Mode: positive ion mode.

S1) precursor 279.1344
110.071	4
114.066	3
116.071	4	C5H10NO2+
120.081	25
129.102	21
130.065	3	C9H8N+
130.086	6	C6H12NO2+
132.065	3	C5H10NO3+
132.102	3	C6H14NO2+
136.076	7	C8H10NO+
137.046	9
144.081	3	C10H10N+
146.097	9	C10H12N+
147.113	4	C6H15N2O2+
149.024	11	C8H5O3+
162.092	23	C10H12NO+
166.086	13	C9H12NO2+
175.119	4
188.071	4	C11H10NO2+
190.077	4
190.123	7	C12H16NO+
192.102	24	C11H14NO2+
206.081	3	C11H12NO3+
207.103	3
207.113	3	C11H15N2O2+
215.912	7
216.102	12	C13H14NO2+
223.130	3
233.092	3	C12H13N2O3+
233.129	17	C13H17N2O2+
234.076	4	C12H12NO4+
234.113	8	C13H16NO3+
235.108	8	C12H15N2O3+
239.089	4
261.124	4	C14H17N2O3+
279.134	100	C14H19N2O4+ precursor
Best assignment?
Ion formula C14H19N2O4+; adduct and structure open. Class: Carboxylic acids and derivatives. Confidence 1.00. Eluted at 102 s.

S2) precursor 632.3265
101.071	6	C4H9N2O+
110.071	5	C5H8N3+
116.071	6	C5H10NO2+
129.102	20
172.072	4	C6H10N3O3+
173.056	13	C6H9N2O4+
183.113	4	C9H15N2O2+
185.165	5	C10H21N2O+
186.087	5	C7H12N3O3+
190.082	12	C6H12N3O4+
200.140	5	C9H18N3O2+
213.160	8	C11H21N2O2+
225.124	5	C11H17N2O3+
226.119	4
228.135	7	C10H18N3O3+
229.082	6	C9H13N2O5+
255.109	5	C10H15N4O4+
271.093	7	C11H15N2O6+
273.119	4
283.104	25
286.140	4
301.115	100	C11H17N4O6+
302.117	8
337.151	6	C15H21N4O5+
354.177	7
355.162	14
372.189	27	C15H26N5O6+
382.173	10
383.157	19	C16H23N4O7+
400.183	72
401.186	8
414.198	5
468.246	15
485.273	14
486.274	5
513.268	7	C22H37N6O8+
Annotation?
C26H46N7O11+; most likely C26H45N7O11 as [M+H]+. No structure assigned. Confidence 0.90. Eluted at 99 s.

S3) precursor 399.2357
112.087	1
129.102	2
132.102	2
209.092	4	C10H13N2O3+
229.155	1
240.146	2
251.114	6	C11H15N4O3+
268.141	11	C11H18N5O3+
286.151	63	C11H20N5O4+
287.155	4
365.183	1
382.209	1
399.235	100	C17H31N6O5+ precursor
Best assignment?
C17H31N6O5+; most likely C17H30N6O5 as [M+H]+. No structure assigned. Confidence 0.97. Eluted at 104 s.

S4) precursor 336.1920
120.081	4
121.065	3
129.102	50
132.102	4
136.076	100	C8H10NO+
137.079	4
153.102	6	C8H13N2O+
166.086	4
171.113	21	C8H15N2O2+
189.123	3
204.138	13	C13H18NO+
249.160	5	C14H21N2O2+
278.139	4	C15H20NO4+
295.165	19	C15H23N2O4+
336.192	4	C17H26N3O4+ precursor
What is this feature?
C17H26N3O4+; most likely C17H25N3O4 as [M+H]+. No structure assigned. Confidence 0.99. Eluted at 108 s.

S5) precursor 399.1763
110.071	3
116.071	2
120.081	16
122.060	4	C7H8NO+
129.102	5
152.071	3
157.076	2
166.086	100	C9H12NO2+
167.090	5
170.081	3
188.092	4
191.118	6	C11H15N2O+
208.097	10	C11H14NO3+
215.118	9	C13H15N2O+
229.155	2
233.129	29	C13H17N2O2+
237.124	50	C12H17N2O3+
238.127	4
244.097	5
261.124	17	C14H17N2O3+
268.141	4
269.129	5	C16H17N2O2+
279.134	85	C14H19N2O4+
280.138	7
286.151	25
292.118	3
315.134	48	C17H19N2O4+
316.138	5
317.150	3
345.145	4	C18H21N2O5+
363.155	5	C18H23N2O6+
Which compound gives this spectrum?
C18H27N2O8+; most likely C18H26N2O8 as [M+H]+. No structure assigned. Class: Carboxylic acids and derivatives. Confidence 0.99. Eluted at 100 s.

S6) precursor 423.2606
116.071	6	C5H10NO2+
129.102	3
136.076	18	C8H10NO+
148.061	3
183.149	8	C10H19N2O+
211.144	6	C11H19N2O2+
213.124	100	C10H17N2O3+
214.127	7
249.160	27	C14H21N2O2+
261.145	5	C11H21N2O5+
277.155	4	C15H21N2O3+
Identity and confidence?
C21H35N4O5+; most likely C21H34N4O5 as [M+H]+. No structure assigned. Class: Polypeptides. Confidence 1.00. Eluted at 90 s.
Chance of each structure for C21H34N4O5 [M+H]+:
CCC(C)C(NC(=O)C1CCCN1)C(=O)N1CCCC1C(=O)N1CCCC1C(=O)O (in silico), p=7%
CC(C)CC(NC(=O)C1CCCN1)C(=O)N1CCCC1C(=O)N1CCCC1C(=O)O (in silico), p=5%
something else, p=88%

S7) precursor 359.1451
102.055	17	C4H8NO2+
116.071	14	C5H10NO2+
118.086	7	C5H12NO2+
120.066	32
129.102	28
130.050	7	C5H8NO3+
132.102	11	C6H14NO2+
148.061	10	C5H10NO4+
150.091	9	C9H12NO+
152.071	26	C8H10NO2+
166.086	12	C9H12NO2+
168.102	34	C9H14NO2+
181.097	9	C9H13N2O2+
183.149	16	C10H19N2O+
184.097	41	C9H14NO3+
194.081	10	C10H12NO3+
198.076	21	C9H12NO4+
199.108	10	C9H15N2O3+
199.181	7
209.092	12	C10H13N2O3+
211.108	23	C10H15N2O3+
212.092	100	C10H14NO4+
215.139	9	C10H19N2O3+
225.124	36	C11H17N2O3+
227.103	9	C10H15N2O4+
229.155	7	C11H21N2O3+
239.139	8	C12H19N2O3+
243.134	7	C11H19N2O4+
261.145	7	C11H21N2O5+
267.134	8	C13H19N2O4+
269.072	10
279.135	7	C14H19N2O4+
285.145	12	C13H21N2O5+
295.129	11	C14H19N2O5+
313.140	19	C14H21N2O6+
341.135	14	C15H21N2O7+
What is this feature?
Ion formula C15H23N2O8+; adduct and structure open. Confidence 0.98. Eluted at 96 s.

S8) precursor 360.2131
102.055	3
114.055	2
116.071	3
118.086	4
120.066	6
129.102	39
130.050	2
130.086	2
147.113	3
148.061	6	C5H10NO4+
152.071	4	C8H10NO2+
168.102	6	C9H14NO2+
184.097	4	C9H14NO3+
186.113	7	C9H16NO3+
196.061	4	C9H10NO4+
197.129	2
198.076	3
199.181	7	C11H23N2O+
207.113	4
211.108	3
212.092	12	C10H14NO4+
213.095	4
213.123	3
214.107	2
215.139	3
225.124	100	C11H17N2O3+
226.127	7
229.155	3
243.134	10	C11H19N2O4+
244.064	4
246.181	10	C11H24N3O3+
261.145	8	C11H21N2O5+
324.192	3
342.203	11	C16H28N3O5+
360.213	13	C16H30N3O6+ precursor
What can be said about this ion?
C16H30N3O6+; most likely C16H29N3O6 as [M+H]+. No structure assigned. Confidence 0.98. Eluted at 97 s.

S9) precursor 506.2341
110.071	7	C5H8N3+
112.076	81	C6H10NO+
120.081	7
129.102	24
136.076	7	C8H10NO+
148.061	9	C5H10NO4+
165.139	10	C10H17N2+
166.087	7	C9H12NO2+
169.134	38	C9H17N2O+
183.150	8	C10H19N2O+
193.134	12	C11H17N2O+
195.113	7	C10H15N2O2+
196.097	9	C10H14NO3+
197.129	61	C10H17N2O2+
211.144	86	C11H19N2O2+
213.123	11	C10H17N2O3+
214.108	9	C10H16NO4+
221.129	52	C12H17N2O2+
224.092	16	C11H14NO4+
232.118	18	C10H18NO5+
239.139	61	C12H19N2O3+
247.129	28	C10H19N2O5+
265.155	15	C14H21N2O3+
295.165	28	C15H23N2O4+
310.176	24	C15H24N3O4+
323.160	25	C16H23N2O5+
344.182	66	C15H26N3O6+
368.182	12	C17H26N3O6+
386.193	48	C17H28N3O7+
387.196	8
407.229	16	C19H35O9+
422.193	51	C20H28N3O7+
452.203	19	C21H30N3O8+
470.214	100	C21H32N3O9+
471.217	15
488.224	11	C21H34N3O10+
Best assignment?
C21H36N3O11+; most likely C21H35N3O11 as [M+H]+. No structure assigned. Confidence 0.90. Eluted at 107 s.

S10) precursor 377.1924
112.076	49	C6H10NO+
196.097	4
211.144	5	C11H19N2O2+
214.107	3
215.139	38	C10H19N2O3+
216.143	2
224.092	2
232.118	5	C10H18NO5+
239.139	3
257.150	100	C12H21N2O4+
258.153	8
279.134	3
293.150	2
323.160	2
341.171	75	C16H25N2O6+
342.174	9
359.181	4	C16H27N2O7+
377.192	4	C16H29N2O8+ precursor
Identity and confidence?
C16H29N2O8+; most likely C16H28N2O8 as [M+H]+. No structure assigned. Confidence 0.77. Eluted at 108 s.

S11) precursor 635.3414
110.071	2
129.102	25
136.076	12	C8H10NO+
169.134	2
181.097	3
183.149	4
197.129	6	C10H17N2O2+
210.161	2
227.103	2
227.139	6	C11H19N2O3+
229.155	3
245.113	100	C10H17N2O5+
246.117	5
247.145	2
256.166	32	C12H22N3O3+
257.169	2
275.139	3
292.166	62	C15H22N3O3+
293.169	6
295.165	5	C15H23N2O4+
344.182	22	C15H26N3O6+
345.185	3
373.224	19
374.207	5
374.227	3
391.234	92
392.237	15
635.344	6	C30H47N6O9+ precursor
Best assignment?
C30H47N6O9+; most likely C30H46N6O9 as [M+H]+. No structure assigned. Class: Carboxylic acids and derivatives. Confidence 0.98. Eluted at 107 s.
Chance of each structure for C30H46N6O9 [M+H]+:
CC(C)C(NC(=O)C(CCCCN)NC(=O)C(N)Cc1ccc(O)cc1)C(=O)N1CCCC1C(=O)NC(CCC(=O)O)C(=O)O (in silico), p=16%
something else, p=84%

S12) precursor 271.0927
139.087	10	C7H11N2O+
183.077	17	C8H11N2O3+
211.072	3
212.055	3
226.107	2
229.082	100	C9H13N2O5+
229.155	2
230.086	5
253.082	3
271.093	5	C11H15N2O6+ precursor
What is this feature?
C11H15N2O6+; most likely C11H14N2O6 as [M+H]+. No structure assigned. Class: Carboxylic acids and derivatives. Confidence 0.89. Eluted at 103 s.

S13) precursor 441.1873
110.071	2
112.076	89	C6H10NO+
113.079	3
129.102	4
196.097	5	C10H14NO3+
214.108	4	C10H16NO4+
224.092	5	C11H14NO4+
232.118	6	C10H18NO5+
245.114	3
260.092	2
275.139	7	C15H19N2O3+
279.134	39	C14H19N2O4+
280.138	4
303.134	5	C16H19N2O4+
308.113	2
321.145	100	C16H21N2O5+
322.148	12
357.145	3
387.156	2
405.166	74	C20H25N2O7+
406.169	11
423.177	3
441.187	2	C20H29N2O9+ precursor
What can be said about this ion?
C20H29N2O9+; most likely C20H28N2O9 as [M+H]+. No structure assigned. Class: Carboxylic acids and derivatives. Confidence 0.97. Eluted at 97 s.

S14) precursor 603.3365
101.107	7	C5H13N2+
110.071	5	C5H8N3+
116.071	6	C5H10NO2+
129.102	87
130.050	5	C5H8NO3+
148.061	16	C5H10NO4+
183.149	12	C10H19N2O+
187.144	5	C9H19N2O2+
199.072	5	C8H11N2O4+
199.108	12	C9H15N2O3+
199.180	16	C11H23N2O+
215.139	8	C10H19N2O3+
217.082	15	C8H13N2O5+
227.176	6	C12H23N2O2+
228.171	19	C11H22N3O2+
229.082	6	C9H13N2O5+
231.061	11	C8H11N2O6+
245.077	51	C9H13N2O6+
263.088	9
271.093	8	C11H15N2O6+
316.151	5	C13H22N3O6+
325.187	12
343.198	53	C15H27N4O5+
344.146	15	C14H22N3O7+
344.202	5
358.162	10	C15H24N3O7+
376.172	21	C15H26N3O8+
378.114	13	C13H20N3O10+
389.219	8	C19H33O8+
454.230	6	C20H32N5O7+
472.241	15	C20H34N5O8+
475.240	21	C20H35N4O9+
490.251	13	C20H36N5O9+
585.325	9	C26H45N6O9+
586.306	7
603.336	100	C26H47N6O10+ precursor
Best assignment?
C26H47N6O10+; most likely C26H46N6O10 as [M+H]+. No structure assigned. Confidence 0.90. Eluted at 98 s.

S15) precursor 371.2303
129.102	100
130.106	4
132.102	5	C6H14NO2+
139.087	4
195.113	3
215.139	5	C10H19N2O3+
222.124	26	C11H16N3O2+
223.108	8	C11H15N2O3+
240.134	90	C11H18N3O3+
241.138	6
258.145	27	C11H20N3O4+
260.197	2
270.182	3
323.197	2
335.208	4	C17H27N4O3+
353.219	6	C17H29N4O4+
371.229	53	C17H31N4O5+ precursor
What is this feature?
Ion formula C17H31N4O5+; adduct and structure open. Confidence 1.00. Eluted at 97 s.

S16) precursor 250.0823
150.058	4
176.082	39	C9H10N3O+
204.077	3
206.092	9	C10H12N3O2+
232.072	100	C11H10N3O3+
233.075	5
250.082	29	C11H12N3O4+ precursor
Identity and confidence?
C11H12N3O4+; most likely C11H11N3O4 as [M+H]+. No structure assigned. Confidence 0.95. Eluted at 100 s.

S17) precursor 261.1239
107.049	8	C7H7O+
120.066	2
132.102	2
136.076	50	C8H10NO+
137.079	2
147.044	4	C9H7O2+
154.074	2
155.082	10	C7H11N2O2+
188.071	1
188.107	1	C12H14NO+
197.129	4
233.129	11	C13H17N2O2+
243.134	2
261.124	100	C14H17N2O3+ precursor
Which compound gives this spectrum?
Tentative: cyclo(tyrosyl-prolyl) (C14H16N2O3, [M+H]+), O=C1C(Cc2ccc(O)cc2)N=C(O)C2CCCN12, or a close isomer. (Carboxylic acids and derivatives). Eluted at 91 s.

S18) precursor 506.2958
102.055	4
110.072	6	C5H8N3+
116.071	10	C5H10NO2+
120.081	6
126.055	9	C6H8NO2+
129.102	24
130.050	4
136.076	6	C8H10NO+
141.102	5	C7H13N2O+
143.118	8	C7H15N2O+
147.077	4
147.113	4	C6H15N2O2+
148.061	4	C5H10NO4+
166.087	15	C9H12NO2+
169.134	19	C9H17N2O+
171.077	4	C7H11N2O3+
195.113	16	C10H15N2O2+
197.128	22	C10H17N2O2+
213.124	43	C10H17N2O3+
215.139	10	C10H19N2O3+
227.103	4
229.082	5	C9H13N2O5+
233.129	7	C13H17N2O2+
237.123	14	C12H17N2O3+
245.113	27	C10H17N2O5+
246.117	7
271.093	3
294.181	9	C15H24N3O3+
310.176	100	C15H24N3O4+
311.180	8
391.235	4
407.229	53	C20H31N4O5+
408.232	7
462.247	4
482.240	3
506.298	9	C25H40N5O6+ precursor
What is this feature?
C25H40N5O6+; most likely C25H39N5O6 as [M+H]+. No structure assigned. Class: Polypeptides. Confidence 0.96. Eluted at 99 s.
Chance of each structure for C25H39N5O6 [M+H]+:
CC(C)C(N)C(=O)N1CCCC1C(=O)N1CCCC1C(=O)N1CCCC1C(=O)N1CCCC1C(=O)O (in silico), p=20%
something else, p=80%

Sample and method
Source: Paenibacillus sp. OV031
Mass spectrometer: Q Exactive
Material: culture supernatant
Method: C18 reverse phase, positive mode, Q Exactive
Extract: methanol-water (1:1)
Medium: R2A
Strain: Paenibacillus sp. OV031
Project: Populus trees 153 microbial isolates
